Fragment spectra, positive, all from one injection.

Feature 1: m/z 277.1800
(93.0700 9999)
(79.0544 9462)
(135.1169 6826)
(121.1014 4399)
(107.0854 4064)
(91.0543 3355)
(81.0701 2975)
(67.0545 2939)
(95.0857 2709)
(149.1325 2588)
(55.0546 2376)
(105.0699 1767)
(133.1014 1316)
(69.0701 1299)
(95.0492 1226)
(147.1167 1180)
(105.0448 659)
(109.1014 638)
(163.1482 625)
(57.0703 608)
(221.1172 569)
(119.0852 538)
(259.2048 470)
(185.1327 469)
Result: Ion formula C17H25O3+; adduct and structure open. Retention 17.8 min.
Assigned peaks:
- 55.0546 C4H7+
- 57.0703 C4H9+
- 67.0545 C5H7+
- 69.0701 C5H9+
- 79.0544 C6H7+
- 81.0701 C6H9+
- 91.0543 C7H7+
- 93.0700 C7H9+
- 95.0492 C6H7O+
- 95.0857 C7H11+
- 105.0699 C8H9+
- 107.0854 C8H11+
- 109.1014 C8H13+
- 119.0852 C9H11+
- 121.1014 C9H13+
- 133.1014 C10H13+
- 135.1169 C10H15+
- 147.1167 C11H15+
- 149.1325 C11H17+
- 163.1482 C12H19+
- 185.1327 C14H17+ loss of C3H8O3
- 221.1172 C13H17O3+ loss of C4H8

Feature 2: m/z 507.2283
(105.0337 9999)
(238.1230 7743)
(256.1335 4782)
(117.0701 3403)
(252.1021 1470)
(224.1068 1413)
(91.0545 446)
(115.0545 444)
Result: [M+H]+ of Asperphenamate (C32H30N2O4); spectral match. O=C(NC(COC(=O)C(Cc1ccccc1)NC(=O)c1ccccc1)Cc1ccccc1)c1ccccc1. Retention 17.9 min.
Assigned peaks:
- 91.0545 C7H7+ benzyl/tropylium
- 105.0337 C7H5O+ benzoyl
- 115.0545 C9H7+
- 117.0701 C9H9+
- 224.1068 C15H14NO+ from *C(Cc1ccccc1)NC(=O)c1ccccc1
- 238.1230 C16H16NO+ from *CC(Cc1ccccc1)NC(=O)c1ccccc1
- 252.1021 C16H14NO2+
- 256.1335 C16H18NO2+

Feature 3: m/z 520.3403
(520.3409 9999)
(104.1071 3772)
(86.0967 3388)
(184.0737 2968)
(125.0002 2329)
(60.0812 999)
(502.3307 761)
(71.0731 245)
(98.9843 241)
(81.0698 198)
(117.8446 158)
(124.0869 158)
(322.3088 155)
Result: Fragments are those of a lysophosphatidylcholine. Mass fits LPC 18:2, C26H50NO7P, as [M+H]+. Retention 17.9 min.
Assigned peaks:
- 60.0812 C3H10N+
- 81.0698 C6H9+
- 86.0967 C5H12N+
- 98.9843 H4O4P+
- 104.1071 C5H14NO+
- 125.0002 C2H6O4P+
- 184.0737 C5H15NO4P+
- 502.3307 C26H49NO6P+ loss of H2O
- 520.3409 C26H51NO7P+ (precursor)

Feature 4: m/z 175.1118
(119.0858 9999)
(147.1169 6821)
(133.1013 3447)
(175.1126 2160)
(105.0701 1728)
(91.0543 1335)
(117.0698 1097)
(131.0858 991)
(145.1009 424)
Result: Ion formula C12H15O+; adduct and structure open. Retention 17.9 min.
Assigned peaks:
- 91.0543 C7H7+ loss of C5H8O
- 105.0701 C8H9+ loss of C4H6O
- 117.0698 C9H9+ loss of C3H6O
- 119.0858 C9H11+ loss of C3H4O
- 131.0858 C10H11+ loss of C2H4O
- 133.1013 C10H13+ loss of C2H2O
- 145.1009 C11H13+ loss of CH2O
- 147.1169 C11H15+ loss of CO
- 175.1126 C12H15O+ (precursor)

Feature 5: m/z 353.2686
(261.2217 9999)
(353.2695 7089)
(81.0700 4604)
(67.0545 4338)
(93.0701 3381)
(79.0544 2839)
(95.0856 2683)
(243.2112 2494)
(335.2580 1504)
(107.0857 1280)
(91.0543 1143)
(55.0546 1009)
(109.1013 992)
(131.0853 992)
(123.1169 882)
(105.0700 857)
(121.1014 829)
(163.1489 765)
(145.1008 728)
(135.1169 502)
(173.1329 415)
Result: Ion formula C21H37O4+; adduct and structure open. Likely class: Fatty Acyls. Retention 17.9 min.
Assigned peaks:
- 55.0546 C4H7+
- 67.0545 C5H7+
- 79.0544 C6H7+
- 81.0700 C6H9+
- 91.0543 C7H7+
- 93.0701 C7H9+
- 95.0856 C7H11+
- 105.0700 C8H9+
- 107.0857 C8H11+
- 109.1013 C8H13+
- 121.1014 C9H13+
- 123.1169 C9H15+
- 131.0853 C10H11+
- 135.1169 C10H15+
- 145.1008 C11H13+
- 163.1489 C12H19+
- 173.1329 C13H17+
- 243.2112 C18H27+
- 261.2217 C18H29O+ loss of C3H8O3
- 335.2580 C21H35O3+ loss of H2O
- 353.2695 C21H37O4+ (precursor)

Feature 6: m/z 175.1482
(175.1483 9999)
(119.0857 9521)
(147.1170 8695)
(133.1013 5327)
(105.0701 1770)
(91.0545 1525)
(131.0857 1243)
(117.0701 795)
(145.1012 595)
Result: Ion formula C13H19+; adduct and structure open. Retention 18.0 min.
Assigned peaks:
- 91.0545 C7H7+ loss of C6H12
- 105.0701 C8H9+ loss of C5H10
- 117.0701 C9H9+ loss of C4H10
- 119.0857 C9H11+ loss of C4H8
- 131.0857 C10H11+ loss of C3H8
- 133.1013 C10H13+ loss of C3H6
- 145.1012 C11H13+ loss of C2H6
- 147.1170 C11H15+ loss of C2H4
- 175.1483 C13H19+ (precursor)

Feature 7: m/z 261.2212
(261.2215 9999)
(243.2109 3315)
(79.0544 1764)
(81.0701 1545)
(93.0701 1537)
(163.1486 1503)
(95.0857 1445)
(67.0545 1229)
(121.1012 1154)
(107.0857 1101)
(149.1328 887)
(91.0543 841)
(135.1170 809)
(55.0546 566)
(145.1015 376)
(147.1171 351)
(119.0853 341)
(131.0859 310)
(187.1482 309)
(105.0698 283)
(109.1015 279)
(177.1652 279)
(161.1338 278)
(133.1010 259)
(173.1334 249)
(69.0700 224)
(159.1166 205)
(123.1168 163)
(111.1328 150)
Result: Ion formula C18H29O+; adduct and structure open. Retention 18.0 min.
Assigned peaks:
- 55.0546 C4H7+
- 67.0545 C5H7+
- 69.0700 C5H9+
- 79.0544 C6H7+
- 81.0701 C6H9+
- 91.0543 C7H7+
- 93.0701 C7H9+
- 95.0857 C7H11+
- 105.0698 C8H9+
- 107.0857 C8H11+
- 109.1015 C8H13+
- 119.0853 C9H11+
- 121.1012 C9H13+
- 123.1168 C9H15+
- 131.0859 C10H11+
- 133.1010 C10H13+
- 135.1170 C10H15+
- 145.1015 C11H13+
- 147.1171 C11H15+
- 149.1328 C11H17+
- 159.1166 C12H15+
- 163.1486 C12H19+ loss of C6H10O
- 173.1334 C13H17+ loss of C5H12O
- 187.1482 C14H19+ loss of C4H10O
- 243.2109 C18H27+ loss of H2O
- 261.2215 C18H29O+ (precursor)

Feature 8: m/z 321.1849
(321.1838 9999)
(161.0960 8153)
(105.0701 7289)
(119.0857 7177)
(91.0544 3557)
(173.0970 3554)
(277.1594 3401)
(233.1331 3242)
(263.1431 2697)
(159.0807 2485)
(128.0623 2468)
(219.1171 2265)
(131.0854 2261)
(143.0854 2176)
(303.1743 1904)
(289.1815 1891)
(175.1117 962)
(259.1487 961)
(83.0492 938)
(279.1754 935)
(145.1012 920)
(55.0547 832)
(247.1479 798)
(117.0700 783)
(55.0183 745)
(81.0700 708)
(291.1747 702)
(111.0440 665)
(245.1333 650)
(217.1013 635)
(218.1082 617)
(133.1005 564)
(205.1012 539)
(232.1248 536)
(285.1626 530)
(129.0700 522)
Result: Ion formula C22H25O2+; adduct and structure open. Retention 18.1 min.
Assigned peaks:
- 55.0183 C3H3O+
- 55.0547 C4H7+
- 81.0700 C6H9+
- 83.0492 C5H7O+
- 91.0544 C7H7+
- 105.0701 C8H9+
- 111.0440 C6H7O2+
- 117.0700 C9H9+
- 119.0857 C9H11+
- 128.0623 C10H8+•
- 129.0700 C10H9+
- 131.0854 C10H11+
- 133.1005 C10H13+
- 143.0854 C11H11+
- 145.1012 C11H13+
- 159.0807 C11H11O+
- 161.0960 C11H13O+
- 173.0970 C12H13O+
- 175.1117 C12H15O+
- 205.1012 C16H13+
- 217.1013 C17H13+
- 219.1171 C17H15+
- 233.1331 C18H17+ loss of C4H8O2
- 245.1333 C19H17+ loss of C3H8O2
- 247.1479 C19H19+ loss of C3H6O2
- 259.1487 C20H19+ loss of C2H6O2
- 263.1431 C19H19O+ loss of C3H6O
- 277.1594 C20H21O+ loss of C2H4O
- 279.1754 C20H23O+ loss of C2H2O
- 291.1747 C21H23O+ loss of CH2O
- 303.1743 C22H23O+ loss of H2O
- 321.1838 C22H25O2+ (precursor)

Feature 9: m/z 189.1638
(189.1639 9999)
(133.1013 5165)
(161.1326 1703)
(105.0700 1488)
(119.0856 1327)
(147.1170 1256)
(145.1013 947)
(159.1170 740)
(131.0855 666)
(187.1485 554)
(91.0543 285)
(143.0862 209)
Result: Ion formula C14H21+; adduct and structure open. Retention 18.1 min.
Possible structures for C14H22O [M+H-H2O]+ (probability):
- 0.37 2,6-Di-tert-butylphenol, CC(C)(C)c1cccc(C(C)(C)C)c1O
- 0.63 none of these
Assigned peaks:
- 91.0543 C7H7+ loss of C7H14
- 105.0700 C8H9+ loss of C6H12
- 119.0856 C9H11+ loss of C5H10
- 131.0855 C10H11+ loss of C4H10
- 133.1013 C10H13+ loss of C4H8
- 145.1013 C11H13+ loss of C3H8
- 147.1170 C11H15+ loss of C3H6
- 159.1170 C12H15+ loss of C2H6
- 161.1326 C12H17+ loss of C2H4
- 189.1639 C14H21+ (precursor)

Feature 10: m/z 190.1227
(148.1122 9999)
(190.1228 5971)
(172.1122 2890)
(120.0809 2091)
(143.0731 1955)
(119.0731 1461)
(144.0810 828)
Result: Likely formula C12H15NO ([M+H]+, ion C12H16NO+). Retention 18.2 min.
Assigned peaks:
- 119.0731 C8H9N+•
- 120.0809 C8H10N+ loss of C4H6O
- 143.0731 C10H9N+•
- 144.0810 C10H10N+ loss of C2H6O
- 148.1122 C10H14N+ loss of C2H2O
- 172.1122 C12H14N+ loss of H2O
- 190.1228 C12H16NO+ (precursor)

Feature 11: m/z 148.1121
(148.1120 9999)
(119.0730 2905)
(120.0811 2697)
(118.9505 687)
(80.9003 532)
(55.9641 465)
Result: Likely formula C10H13N ([M+H]+, ion C10H14N+). Retention 18.2 min.
Possible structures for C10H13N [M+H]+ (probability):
- 0.20 1-(3-ethylphenyl)aziridine, CCc1cccc(N2CC2)c1
- 0.09 1-(4-ethylphenyl)aziridine, CCc1ccc(N2CC2)cc1
- 0.04 N-ethyl-3-ethynylcyclohexa-1,3-dien-1-amine, C#CC1=CCCC(NCC)=C1
- 0.67 none of these
Assigned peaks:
- 119.0730 C8H9N+•
- 120.0811 C8H10N+ loss of C2H4
- 148.1120 C10H14N+ (precursor)

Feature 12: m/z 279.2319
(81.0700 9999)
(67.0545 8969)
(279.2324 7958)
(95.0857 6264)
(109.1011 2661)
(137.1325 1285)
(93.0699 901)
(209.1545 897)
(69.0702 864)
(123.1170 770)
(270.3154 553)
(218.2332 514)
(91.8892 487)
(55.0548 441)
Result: Ion formula C18H31O2+; adduct and structure open. Likely class: Fatty Acyls. Retention 18.2 min.
Assigned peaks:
- 55.0548 C4H7+
- 67.0545 C5H7+
- 69.0702 C5H9+
- 81.0700 C6H9+
- 93.0699 C7H9+
- 95.0857 C7H11+
- 109.1011 C8H13+
- 123.1170 C9H15+
- 137.1325 C10H17+
- 209.1545 C13H21O2+ loss of C5H10
- 279.2324 C18H31O2+ (precursor)

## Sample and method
Source: Camellia sinensis
Instrument: Thermo Q-Exactive Focus
Study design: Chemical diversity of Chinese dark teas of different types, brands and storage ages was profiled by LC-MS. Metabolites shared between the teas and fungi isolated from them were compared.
This injection: treatment: Kangzhuan brick tea; material: dark tea leaves; time: 1 years storage; factory: Sichuan Ya 'an Tea Factory Co. Ltd
Dataset: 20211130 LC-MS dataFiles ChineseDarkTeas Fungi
Tags: Chinese dark teas, fungi
